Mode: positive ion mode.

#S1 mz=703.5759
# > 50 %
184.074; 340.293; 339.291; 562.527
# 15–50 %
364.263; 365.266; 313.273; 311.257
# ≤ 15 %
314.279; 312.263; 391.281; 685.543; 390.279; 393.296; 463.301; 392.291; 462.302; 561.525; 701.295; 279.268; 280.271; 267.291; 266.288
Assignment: Fragments are those of a sphingomyelin. Mass fits SM 34:1;O2, C39H79N2O6P, as [M+H]+. RT = 435 s.
Peaks: 184.074: C5H15NO4P+; 311.257: C19H35O3+; 313.273: C19H37O3+; 390.279: C20H41NO4P+; 392.291: C20H43NO4P+

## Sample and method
Source: Homo sapiens
Method: positive mode QTOF
Material: cultured liver cells
Strain: HepG2
Dataset: Metabolomics Workbench ST000665 - GNPS - Nonalcoholic fatty liver disease (NAFLD) Studies
Accession: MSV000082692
